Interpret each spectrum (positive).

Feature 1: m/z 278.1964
75.0443:5% = C3H7O2+
81.0703:5% = C6H9+
85.0648:4%
93.0697:4%
95.0855:3%
97.0649:5% = C6H9O+
109.1013:54% = C8H13+
111.0804:4% = C7H11O+
119.0859:5% = C9H11+
121.1009:4%
124.0757:7%
137.0966:7% = C9H13O+
139.1118:21% = C9H15O+
155.1068:52%
157.1226:9% = C9H17O2+
171.1382:12% = C10H19O2+
173.1173:62% = C9H17O3+
179.0704:4%
187.1330:28% = C10H19O3+ (C3H9NO2 lost)
189.1489:8% = C10H21O3+ (C3H7NO2 lost)
197.0802:3%
213.9223:5%
229.1438:100% = C12H21O4+ (CH7NO lost)
243.1583:3%
260.1673:3%
261.1703:12% = C13H25O5+ (NH3 lost)
Annotation: Likely formula C13H24O5 ([M+NH4]+, ion C13H28NO5+). (p = 0.96). Retention time: 420 s.

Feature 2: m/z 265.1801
79.0545:15%
81.0701:21% = C6H9+
93.0701:17% = C7H9+
95.0855:11% = C7H11+
105.0700:16% = C8H9+
107.0492:11%
107.0856:17% = C8H11+
109.1015:22% = C8H13+
119.0855:11% = C9H11+
121.0650:9% = C8H9O+
121.1014:13%
125.0961:8%
131.0861:13% = C10H11+
133.1015:25% = C10H13+
135.1169:33% = C10H15+
137.0961:11% = C9H13O+
139.1123:12% = C9H15O+
143.0857:25%
145.1009:16% = C11H13+
147.1173:10% = C11H15+
149.1330:8% = C11H17+
153.1273:18%
157.1013:16%
159.1173:39% = C12H15+
161.0961:42% = C11H13O+
163.1120:8%
175.1121:12% = C12H15O+ (C4H10O2 lost)
177.1274:23% = C12H17O+ (C4H8O2 lost)
187.1122:8% = C13H15O+ (C3H10O2 lost)
187.1482:12% = C14H19+ (C2H6O3 lost)
201.1638:19% = C15H21+ (CH2O2 + H2O lost)
211.1482:10% = C16H19+ (3 H2O lost)
219.1744:8%
229.1593:25% = C16H21O+ (2 H2O lost)
247.1690:39% = C16H23O2+ (H2O lost)
265.1788:100% = C16H25O3+ precursor
Annotation: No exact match. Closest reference: 7-methylidene-10-oxo-4-propan-2-ylundec-5-enoic acid, C=C(C=CC(CCC(=O)O)C(C)C)CCC(C)=O ([M+H]+ 253.1798), shifted by +12.0000 (+C). That gives C16H24O3 ([M+H]+). The scaffold is a hypothesis. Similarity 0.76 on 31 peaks. Retention time: 422 s.

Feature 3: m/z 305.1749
90.9767:5%
91.0545:3%
93.0700:4%
95.0857:3%
109.0647:4%
121.1012:4%
133.1010:4%
143.0856:10% = C11H11+
147.1171:3%
157.1014:4% = C12H13+
159.0806:4% = C11H11O+
159.1169:12% = C12H15+
161.0961:20% = C11H13O+
171.1167:4%
175.1120:5% = C12H15O+
175.1483:5% = C13H19+
177.0915:4%
185.0965:3%
187.1118:4% = C13H15O+
189.0907:10% = C12H13O2+
190.1354:6%
191.1430:4% = C13H19O+
199.1483:22% = C15H19+
201.1277:4%
203.1069:5% = C13H15O2+
205.1229:5% = C13H17O2+
217.1589:38% = C15H21O+ (C3H4O3 lost)
227.1433:5% = C16H19O+ (C2H6O3 lost)
229.1226:51% = C15H17O2+ (C3H8O2 lost)
231.1015:6% = C14H15O3+ (C4H10O lost)
241.1589:9% = C17H21O+ (CH2O2 + H2O lost)
245.1538:28% = C16H21O2+ (C2H4O2 lost)
255.1005:3%
259.1693:24% = C17H23O2+ (CH2O2 lost)
287.1644:100% = C18H23O3+ (H2O lost)
305.1743:42% = C18H25O4+ precursor
Annotation: Likely formula C18H24O4 ([M+H]+, ion C18H25O4+). (p = 0.84). Retention time: 483 s.

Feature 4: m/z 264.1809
95.0858:4% = C7H11+
109.1013:45% = C8H13+
119.0855:17% = C9H11+
125.0963:4% = C8H13O+
137.0964:16% = C9H13O+
147.0804:3%
155.1068:100% = C9H15O2+
165.0912:11% = C10H13O2+ (C2H13NO3 lost)
173.1174:98% = C9H17O3+ (C3H9NO2 lost)
183.1018:60% = C10H15O3+ (C2H11NO2 lost)
187.1332:27% = C10H19O3+ (C2H7NO2 lost)
215.1282:46% = C11H19O4+ (CH7NO lost)
246.2220:4%
247.1542:12% = C12H23O5+ (NH3 lost)
Annotation: Likely formula C12H22O5 ([M+NH4]+, ion C12H26NO5+). (p = 0.98). Retention time: 447 s.
Ranked candidates for C12H22O5 [M+NH4]+: dimethyl 2-hydroxydecanedioate, COC(=O)CCCCCCCC(O)C(=O)OC: 0.45; dimethyl 2-methoxynonanedioate, COC(=O)CCCCCCC(OC)C(=O)OC: 0.04; other: 0.51

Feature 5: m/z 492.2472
90.9770:2%
95.0850:2%
215.7554:2%
224.0573:1%
283.0295:1%
339.1316:62% = C17H20N2NaO4+
340.1384:13%
492.2473:100% = C26H35N3NaO5+ precursor
Annotation: Ion formula C26H35N3NaO5+; adduct and structure open. Another ion of the same compound would help confirm this. (p = 0.90). Retention time: 433 s.

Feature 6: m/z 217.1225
80.9481:16%
83.0493:7% = C5H7O+
90.9769:4%
111.0442:100% = C6H7O2+
119.0857:4%
129.0549:2%
131.0858:7% = C10H11+ (C4H6O2 lost)
133.0651:3%
133.1011:3%
142.0778:5%
143.0857:2%
145.1012:3%
147.1171:3%
156.0932:14% = C12H12+•
157.1014:49% = C12H13+ (C2H4O2 lost)
159.0804:5% = C11H11O+ (C3H6O lost)
171.1169:60% = C13H15+ (CH2O2 lost)
173.0962:3%
173.1327:9% = C13H17+ (CO2 lost)
175.1116:12% = C12H15O+ (C2H2O lost)
189.1275:35% = C13H17O+ (CO lost)
199.1118:29% = C14H15O+ (H2O lost)
202.0988:4%
217.1225:48% = C14H17O2+ precursor
Annotation: Ion formula C14H17O2+; adduct and structure open. (p = 1.00). Retention time: 509 s.

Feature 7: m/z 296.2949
81.0701:4% = C6H9+
83.0858:3%
86.0966:98% = C5H12N+
95.0856:6% = C7H11+
97.1013:3%
109.1011:4%
196.2061:40% = C13H26N+
210.2218:100% = C14H28N+ (C5H10O lost)
296.2949:5% = C19H38NO+ precursor
Annotation: Likely formula C19H37NO ([M+H]+, ion C19H38NO+). (p = 0.78). Retention time: 510 s.

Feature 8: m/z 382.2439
101.0598:9% = C5H9O2+
103.0755:100% = C5H11O2+
129.0547:11% = C6H9O3+
161.1174:14% = C8H17O3+
187.0967:45% = C9H15O4+
Annotation: Likely formula C17H32O8 ([M+NH4]+, ion C17H36NO8+). (p = 0.94). Retention time: 436 s.

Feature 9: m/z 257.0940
79.0544:2%
81.0702:3%
93.0700:6% = C7H9+
95.0855:8% = C7H11+
105.0699:2%
107.0856:31% = C8H11+
109.1012:3%
111.0805:2%
113.0960:3%
116.1071:16%
118.9895:13% = C4H4ClO2+
119.0856:5% = C9H11+
121.1013:8%
123.0803:8% = C8H11O+
125.0965:2%
130.1227:21%
133.0050:5% = C5H6ClO2+
133.1010:5% = C10H13+
137.0962:12% = C9H13O+
143.0853:3%
145.0050:4% = C6H6ClO2+
147.0802:4%
155.0257:3%
159.0211:3%
161.0961:6% = C11H13O+ (C2H5ClO2 lost)
165.0911:100% = C10H13O2+ (C3H5ClO lost)
169.0775:2%
179.0620:7% = C11H12Cl+ (C2H6O3 lost)
195.0576:2%
197.0727:26% = C11H14ClO+ (C2H4O2 lost)
203.1069:3%
211.0885:30% = C12H16ClO+ (CH2O2 lost)
215.0836:9% = C11H16ClO2+ (C2H2O lost)
239.0831:11% = C13H16ClO2+ (H2O lost)
257.0938:43% = C13H18ClO3+ precursor
Annotation: Ion formula C13H18ClO3+; adduct and structure open. (p = 0.94). Retention time: 499 s.

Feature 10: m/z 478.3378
81.0701:12% = C6H9+
83.0858:8% = C6H11+
84.0445:4%
85.0286:7% = C4H5O2+
95.0856:14% = C7H11+
97.0284:5% = C5H5O2+
97.1014:7% = C7H13+
102.0551:12% = C4H8NO2+
109.1014:7% = C8H13+
111.1168:2%
113.0233:4% = C5H5O3+
123.1170:3%
126.0549:3%
131.0340:3%
141.0183:10% = C6H5O4+
158.0451:6% = C6H8NO4+
159.0292:3%
200.0551:2%
218.0655:3%
236.0764:2%
240.2697:5% = C16H34N+
254.2849:12% = C17H36N+
266.2848:14% = C18H36N+
278.2846:3%
284.2950:100% = C18H38NO+
296.2954:3%
302.3056:58% = C18H40NO2+
308.2946:8% = C20H38NO+
326.3060:21% = C20H40NO2+
344.3159:14% = C20H42NO3+
367.3083:20%
424.3061:5% = C24H42NO5+ (3 H2O lost)
442.3152:13% = C24H44NO6+ (2 H2O lost)
460.3274:23% = C24H46NO7+ (H2O lost)
478.3379:94% = C24H48NO8+ precursor
Annotation: Ion formula C24H48NO8+; adduct and structure open. (p = 0.96). Retention time: 489 s.

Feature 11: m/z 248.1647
81.0701:2%
95.0854:1%
109.1015:2%
112.0390:2%
121.1011:4%
152.1076:2%
160.0758:2%
161.0596:5% = C10H9O2+ (C5H13N lost)
164.1068:1%
175.0757:4% = C11H11O2+ (C4H11N lost)
175.1484:3% = C13H19+ (C2H3NO2 lost)
177.1645:2%
178.0856:2%
185.1324:2%
189.1277:3% = C13H17O+ (C2H5NO lost)
203.1430:3% = C14H19O+ (CH3NO lost)
213.1279:3% = C15H17O+ (H2O + NH3 lost)
220.1702:4% = C14H22NO+ (CO lost)
230.1544:4% = C15H20NO+ (H2O lost)
231.1383:64% = C15H19O2+ (NH3 lost)
248.1648:100% = C15H22NO2+ precursor
Annotation: Ion formula C15H22NO2+; adduct and structure open. (p = 1.00). Retention time: 476 s.

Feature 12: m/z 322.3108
81.0701:1% = C6H9+
83.0857:1% = C6H11+
86.0966:26% = C5H12N+
95.0855:2% = C7H11+
97.1011:1%
109.1013:1%
112.1122:3% = C7H14N+
196.2061:22% = C13H26N+
210.2220:4% = C14H28N+
222.2222:1% = C15H28N+
322.3107:100% = C21H40NO+ precursor
Annotation: Ion formula probably C21H40NO+. (p = 0.82). Retention time: 502 s.

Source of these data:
Source given for the study: environmental samples
Run details: method: laboratory 1; extract: PPL solid-phase extraction; material: algae extract
Project: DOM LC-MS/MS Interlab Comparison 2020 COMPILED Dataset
